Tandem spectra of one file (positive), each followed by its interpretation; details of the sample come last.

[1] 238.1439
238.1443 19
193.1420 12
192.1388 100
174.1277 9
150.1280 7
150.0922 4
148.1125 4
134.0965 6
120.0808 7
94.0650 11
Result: Ion C13H20NO3+, likely [M+H]+ of C13H19NO3; structure open. It comes off at 681 s.
Peaks:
238.1443 C13H20NO3+ precursor
192.1388 C12H18NO+ (loss of CH2O2)
174.1277 C12H16N+ (loss of CH2O2 + H2O)
150.1280 C10H16N+ (loss of C3H4O3)
150.0922 C9H12NO+ (loss of C4H8O2)
148.1125 C10H14N+ (loss of C3H6O3)
134.0965 C9H12N+ (loss of C4H8O3)
120.0808 C8H10N+ (loss of C5H10O3)
94.0650 C6H8N+ (loss of C7H12O3)

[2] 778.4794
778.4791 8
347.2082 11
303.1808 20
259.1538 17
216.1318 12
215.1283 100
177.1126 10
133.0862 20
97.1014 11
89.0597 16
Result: Ion C35H72NO17+, likely [M+NH4]+ of C35H68O17; structure open. It comes off at 681 s.
Ranked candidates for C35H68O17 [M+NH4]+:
O=C(O)CCCCCCCC(=O)OCCOCCOCCOCCOCCOCCOCCOCCOCCOCCOCCOCCOCCO (in silico) 0.22
something else 0.78
Peaks:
778.4791 C35H72NO17+ precursor
347.2082 C20H29NO4+•
303.1808 C15H27O6+
259.1538 C13H23O5+
215.1283 C11H19O4+
177.1126 C8H17O4+
133.0862 C6H13O3+
97.1014 C7H13+
89.0597 C4H9O2+

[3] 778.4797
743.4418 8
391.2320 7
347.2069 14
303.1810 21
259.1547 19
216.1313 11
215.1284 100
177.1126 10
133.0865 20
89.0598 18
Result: Ion C35H72NO17+, likely [M+NH4]+ of C35H68O17; structure open. It comes off at 683 s.
Ranked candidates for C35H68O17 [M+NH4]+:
O=C(O)CCCCCCCC(=O)OCCOCCOCCOCCOCCOCCOCCOCCOCCOCCOCCOCCOCCO (in silico) 0.22
something else 0.78
Peaks:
743.4418 C35H67O16+ (loss of H2O + NH3)
391.2320 C19H35O8+
347.2069 C17H31O7+
303.1810 C15H27O6+
259.1547 C13H23O5+
215.1284 C11H19O4+
177.1126 C8H17O4+
133.0865 C6H13O3+
89.0598 C4H9O2+

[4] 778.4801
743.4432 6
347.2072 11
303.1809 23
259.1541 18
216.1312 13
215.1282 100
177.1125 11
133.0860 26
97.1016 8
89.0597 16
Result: Ion C35H72NO17+, likely [M+NH4]+ of C35H68O17; structure open. It comes off at 686 s.
Ranked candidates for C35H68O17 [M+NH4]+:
O=C(O)CCCCCCCC(=O)OCCOCCOCCOCCOCCOCCOCCOCCOCCOCCOCCOCCOCCO (in silico) 0.22
something else 0.78
Peaks:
743.4432 C35H67O16+ (loss of H2O + NH3)
347.2072 C17H31O7+
303.1809 C15H27O6+
259.1541 C13H23O5+
215.1282 C11H19O4+
177.1125 C8H17O4+
133.0860 C6H13O3+
97.1016 C7H13+
89.0597 C4H9O2+

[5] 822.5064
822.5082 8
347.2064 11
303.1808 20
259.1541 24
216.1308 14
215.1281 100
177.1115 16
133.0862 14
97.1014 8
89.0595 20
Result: Ion C37H76NO18+, likely [M+NH4]+ of C37H72O18; structure open. It comes off at 687 s.
Ranked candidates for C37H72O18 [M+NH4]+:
O=C(O)CCCCCCCC(=O)OCCOCCOCCOCCOCCOCCOCCOCCOCCOCCOCCOCCOCCOCCO (in silico) 0.17
something else 0.83
Peaks:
822.5082 C37H76NO18+ precursor
347.2064 C17H31O7+
303.1808 C15H27O6+
259.1541 C13H23O5+
215.1281 C11H19O4+
177.1115 C8H17O4+
133.0862 C6H13O3+
97.1014 C7H13+
89.0595 C4H9O2+

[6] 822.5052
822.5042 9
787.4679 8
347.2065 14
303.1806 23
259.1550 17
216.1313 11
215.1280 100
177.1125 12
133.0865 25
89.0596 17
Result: Ion C37H76NO18+, likely [M+NH4]+ of C37H72O18; structure open. It comes off at 687 s.
Ranked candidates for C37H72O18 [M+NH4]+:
O=C(O)CCCCCCCC(=O)OCCOCCOCCOCCOCCOCCOCCOCCOCCOCCOCCOCCOCCOCCO (in silico) 0.17
something else 0.83
Peaks:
822.5042 C37H76NO18+ precursor
787.4679 C37H71O17+ (loss of H2O + NH3)
347.2065 C17H31O7+
303.1806 C15H27O6+
259.1550 C13H23O5+
215.1280 C11H19O4+
177.1125 C8H17O4+
133.0865 C6H13O3+
89.0596 C4H9O2+

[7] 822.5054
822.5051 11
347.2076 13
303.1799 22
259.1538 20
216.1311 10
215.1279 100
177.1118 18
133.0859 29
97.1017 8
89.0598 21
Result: Ion C37H76NO18+, likely [M+NH4]+ of C37H72O18; structure open. It comes off at 691 s.
Ranked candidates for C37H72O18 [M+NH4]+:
O=C(O)CCCCCCCC(=O)OCCOCCOCCOCCOCCOCCOCCOCCOCCOCCOCCOCCOCCOCCO (in silico) 0.17
something else 0.83
Peaks:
822.5051 C37H76NO18+ precursor
347.2076 C17H31O7+
303.1799 C15H27O6+
259.1538 C13H23O5+
215.1279 C11H19O4+
177.1118 C8H17O4+
133.0859 C6H13O3+
97.1017 C7H13+
89.0598 C4H9O2+

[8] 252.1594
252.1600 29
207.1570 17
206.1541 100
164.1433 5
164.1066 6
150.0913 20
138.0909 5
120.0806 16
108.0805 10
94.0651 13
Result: Ion C14H22NO3+, likely [M+H]+ of C14H21NO3; structure open. It comes off at 726 s.
Peaks:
252.1600 C14H22NO3+ precursor
206.1541 C13H20NO+ (loss of CH2O2)
164.1433 C11H18N+ (loss of C3H4O3)
164.1066 C10H14NO+ (loss of C4H8O2)
150.0913 C9H12NO+ (loss of C5H10O2)
138.0909 C8H12NO+ (loss of C6H10O2)
120.0806 C8H10N+ (loss of C6H12O3)
108.0805 C7H10N+ (loss of C7H12O3)
94.0651 C6H8N+ (loss of C8H14O3)

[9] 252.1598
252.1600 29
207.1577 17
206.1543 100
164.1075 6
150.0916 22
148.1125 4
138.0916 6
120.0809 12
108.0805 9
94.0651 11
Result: Ion C14H22NO3+, likely [M+H]+ of C14H21NO3; structure open. It comes off at 728 s.
Peaks:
252.1600 C14H22NO3+ precursor
206.1543 C13H20NO+ (loss of CH2O2)
164.1075 C10H14NO+ (loss of C4H8O2)
150.0916 C9H12NO+ (loss of C5H10O2)
148.1125 C10H14N+ (loss of C4H8O3)
138.0916 C8H12NO+ (loss of C6H10O2)
120.0809 C8H10N+ (loss of C6H12O3)
108.0805 C7H10N+ (loss of C7H12O3)
94.0651 C6H8N+ (loss of C8H14O3)

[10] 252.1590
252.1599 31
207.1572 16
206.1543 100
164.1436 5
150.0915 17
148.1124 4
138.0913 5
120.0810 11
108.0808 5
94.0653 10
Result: Ion C14H22NO3+, likely [M+H]+ of C14H21NO3; structure open. It comes off at 731 s.
Peaks:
252.1599 C14H22NO3+ precursor
206.1543 C13H20NO+ (loss of CH2O2)
164.1436 C11H18N+ (loss of C3H4O3)
150.0915 C9H12NO+ (loss of C5H10O2)
148.1124 C10H14N+ (loss of C4H8O3)
138.0913 C8H12NO+ (loss of C6H10O2)
120.0810 C8H10N+ (loss of C6H12O3)
108.0808 C7H10N+ (loss of C7H12O3)
94.0653 C6H8N+ (loss of C8H14O3)

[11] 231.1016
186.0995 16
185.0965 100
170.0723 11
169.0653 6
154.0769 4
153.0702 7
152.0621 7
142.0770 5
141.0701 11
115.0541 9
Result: The ion is C14H15O3+. Likely class: Naphthalenes. It comes off at 734 s.
Peaks:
185.0965 C13H13O+ (loss of CH2O2)
170.0723 C12H10O+•
169.0653 C12H9O+ (loss of C2H6O2)
153.0702 C12H9+ (loss of C2H6O3)
141.0701 C11H9+ (loss of C3H6O3)
115.0541 C9H7+ (loss of C5H8O3)

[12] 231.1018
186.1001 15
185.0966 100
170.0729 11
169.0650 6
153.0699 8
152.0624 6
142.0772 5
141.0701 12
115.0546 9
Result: The ion is C14H15O3+. Likely class: Naphthalenes. It comes off at 736 s.
Peaks:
185.0966 C13H13O+ (loss of CH2O2)
170.0729 C12H10O+•
169.0650 C12H9O+ (loss of C2H6O2)
153.0699 C12H9+ (loss of C2H6O3)
141.0701 C11H9+ (loss of C3H6O3)
115.0546 C9H7+ (loss of C5H8O3)

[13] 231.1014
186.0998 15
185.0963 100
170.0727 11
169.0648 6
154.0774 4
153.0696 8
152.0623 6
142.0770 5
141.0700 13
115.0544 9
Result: The ion is C14H15O3+. It comes off at 739 s.
Peaks:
185.0963 C13H13O+ (loss of CH2O2)
170.0727 C12H10O+•
169.0648 C12H9O+ (loss of C2H6O2)
153.0696 C12H9+ (loss of C2H6O3)
141.0700 C11H9+ (loss of C3H6O3)
115.0544 C9H7+ (loss of C5H8O3)

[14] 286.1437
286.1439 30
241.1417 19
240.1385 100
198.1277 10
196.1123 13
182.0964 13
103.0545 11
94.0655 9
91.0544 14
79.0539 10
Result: Ion C17H20NO3+, likely [M+H]+ of C17H19NO3; structure open. Likely class: Phenylpropanoic acids. It comes off at 739 s.
Peaks:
286.1439 C17H20NO3+ precursor
240.1385 C16H18NO+ (loss of CH2O2)
198.1277 C14H16N+ (loss of C3H4O3)
196.1123 C14H14N+ (loss of C3H6O3)
182.0964 C13H12N+ (loss of C4H8O3)
103.0545 C8H7+ (loss of C9H13NO3)
94.0655 C6H8N+ (loss of C11H12O3)
91.0544 C7H7+ (loss of C10H13NO3)
79.0539 C6H7+

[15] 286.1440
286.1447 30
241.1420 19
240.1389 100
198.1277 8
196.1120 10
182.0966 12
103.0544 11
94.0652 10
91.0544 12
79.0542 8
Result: Ion C17H20NO3+, likely [M+H]+ of C17H19NO3; structure open. It comes off at 742 s.
Peaks:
286.1447 C17H20NO3+ precursor
240.1389 C16H18NO+ (loss of CH2O2)
198.1277 C14H16N+ (loss of C3H4O3)
196.1120 C14H14N+ (loss of C3H6O3)
182.0966 C13H12N+ (loss of C4H8O3)
103.0544 C8H7+ (loss of C9H13NO3)
94.0652 C6H8N+ (loss of C11H12O3)
91.0544 C7H7+ (loss of C10H13NO3)
79.0542 C6H7+

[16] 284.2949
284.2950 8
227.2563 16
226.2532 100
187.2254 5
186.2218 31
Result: Ion C18H38NO+, likely [M+H]+ of C18H37NO; structure open. It comes off at 840 s.
Peaks:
284.2950 C18H38NO+ precursor
226.2532 C15H32N+ (loss of C3H6O)
186.2218 C12H28N+ (loss of C6H10O)

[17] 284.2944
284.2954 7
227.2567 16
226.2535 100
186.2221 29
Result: Ion C18H38NO+, likely [M+H]+ of C18H37NO; structure open. It comes off at 842 s.
Peaks:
284.2954 C18H38NO+ precursor
226.2535 C15H32N+ (loss of C3H6O)
186.2221 C12H28N+ (loss of C6H10O)

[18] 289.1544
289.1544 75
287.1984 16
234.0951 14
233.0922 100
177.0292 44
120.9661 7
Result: Ion C12H27NaO4P+, likely [M+Na]+ of C12H27O4P; structure open. Likely class: Organic phosphoric acids and derivatives. It comes off at 903 s.
Ranked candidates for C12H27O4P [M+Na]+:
Triisobutyl phosphate, CC(C)COP(=O)(OCC(C)C)OCC(C)C 0.27
Tributyl phosphate, CCCCOP(=O)(OCCCC)OCCCC 0.06
something else 0.67
Peaks:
289.1544 C12H27NaO4P+ precursor
233.0922 C8H19NaO4P+ (loss of C4H8)
177.0292 C4H11NaO4P+ (loss of C8H16)

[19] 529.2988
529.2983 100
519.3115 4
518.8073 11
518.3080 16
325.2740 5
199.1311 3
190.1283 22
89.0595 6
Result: Not annotated. It comes off at 931 s.

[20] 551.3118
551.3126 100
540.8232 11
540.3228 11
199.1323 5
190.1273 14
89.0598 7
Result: No annotation. It comes off at 932 s.

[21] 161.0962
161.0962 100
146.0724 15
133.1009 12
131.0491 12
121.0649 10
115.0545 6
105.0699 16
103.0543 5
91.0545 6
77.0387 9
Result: The ion is C11H13O+. It comes off at 938 s.
Ranked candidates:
2,8-dimethyl-3,4-dihydro-2H-chromen-4-ol, Cc1cccc2c1OC(C)CC2O as [M+H-H2O]+ 0.04
2,6-dimethyl-2H-chromene, Cc1ccc2c(c1)C=CC(C)O2 as [M+H]+ 0.03
2,7-dimethyl-2H-chromene, Cc1ccc2c(c1)OC(C)C=C2 as [M+H]+ 0.03
Cc1ccc2c(c1)C(O)C(C)CO2 as [M+H-H2O]+ (in silico) 0.03
something else 0.87
Peaks:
161.0962 C11H13O+ precursor
146.0724 C10H10O+•
133.1009 C10H13+ (loss of CO)
131.0491 C9H7O+ (loss of C2H6)
121.0649 C8H9O+ (loss of C3H4)
115.0545 C9H7+ (loss of C2H6O)
105.0699 C8H9+ (loss of C3H4O)
103.0543 C8H7+ (loss of C3H6O)
91.0545 C7H7+ (loss of C4H6O)
77.0387 C6H5+ (loss of C5H8O)

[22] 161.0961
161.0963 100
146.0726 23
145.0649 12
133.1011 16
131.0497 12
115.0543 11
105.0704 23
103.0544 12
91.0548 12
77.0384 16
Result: The ion is C11H13O+. It comes off at 942 s.
Peaks:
161.0963 C11H13O+ precursor
146.0726 C10H10O+•
145.0649 C10H9O+ (loss of CH4)
133.1011 C10H13+ (loss of CO)
131.0497 C9H7O+ (loss of C2H6)
115.0543 C9H7+ (loss of C2H6O)
105.0704 C8H9+ (loss of C3H4O)
103.0544 C8H7+ (loss of C3H6O)
91.0548 C7H7+ (loss of C4H6O)
77.0384 C6H5+ (loss of C5H8O)

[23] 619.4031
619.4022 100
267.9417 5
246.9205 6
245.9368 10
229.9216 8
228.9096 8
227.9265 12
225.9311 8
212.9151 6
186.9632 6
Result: Unknown. It comes off at 1004 s.

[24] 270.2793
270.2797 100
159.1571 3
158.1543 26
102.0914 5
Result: Ion C17H36NO+, likely [M+H]+ of C17H35NO; structure open. It comes off at 1015 s.
Ranked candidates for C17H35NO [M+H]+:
N-octylnonanamide, CCCCCCCCNC(=O)CCCCCCCC 0.14
N-(2-ethylhexyl)-3,5,5-trimethylhexanamide, CCCCC(CC)CNC(=O)CC(C)CC(C)(C)C 0.09
7-methyl-N-octyloctanamide, CCCCCCCCNC(=O)CCCCCC(C)C 0.06
something else 0.71
Peaks:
270.2797 C17H36NO+ precursor
158.1543 C9H20NO+ (loss of C8H16)
102.0914 C5H12NO+ (loss of C12H24)

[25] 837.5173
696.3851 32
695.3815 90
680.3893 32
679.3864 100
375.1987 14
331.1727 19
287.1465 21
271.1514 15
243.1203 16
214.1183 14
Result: No confident match or formula. It comes off at 1087 s.

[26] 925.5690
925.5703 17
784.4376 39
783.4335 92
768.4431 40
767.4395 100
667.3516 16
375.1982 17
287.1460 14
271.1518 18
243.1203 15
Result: Unknown. It comes off at 1087 s.

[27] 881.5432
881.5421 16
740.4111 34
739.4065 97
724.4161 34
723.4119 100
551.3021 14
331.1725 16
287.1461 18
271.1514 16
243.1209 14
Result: Unassigned. It comes off at 1088 s.

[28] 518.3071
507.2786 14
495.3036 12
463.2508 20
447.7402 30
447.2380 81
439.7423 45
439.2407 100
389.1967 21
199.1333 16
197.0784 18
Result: Unassigned. It comes off at 1089 s.

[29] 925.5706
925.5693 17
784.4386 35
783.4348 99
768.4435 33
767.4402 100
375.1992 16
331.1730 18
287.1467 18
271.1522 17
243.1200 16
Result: No confident match or formula. It comes off at 1091 s.

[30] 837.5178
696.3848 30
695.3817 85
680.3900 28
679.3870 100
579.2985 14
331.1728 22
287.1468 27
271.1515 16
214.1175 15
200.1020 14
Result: Unknown. It comes off at 1091 s.

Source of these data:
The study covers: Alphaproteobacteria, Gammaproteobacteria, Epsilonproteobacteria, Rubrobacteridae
Instrument: maXis
Study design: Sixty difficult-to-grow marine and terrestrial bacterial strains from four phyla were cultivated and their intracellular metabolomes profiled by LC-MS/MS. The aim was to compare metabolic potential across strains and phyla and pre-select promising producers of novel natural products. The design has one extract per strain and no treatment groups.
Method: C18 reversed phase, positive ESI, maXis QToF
Material: bacterial cells
Extract: acetone extract of biomass
Study: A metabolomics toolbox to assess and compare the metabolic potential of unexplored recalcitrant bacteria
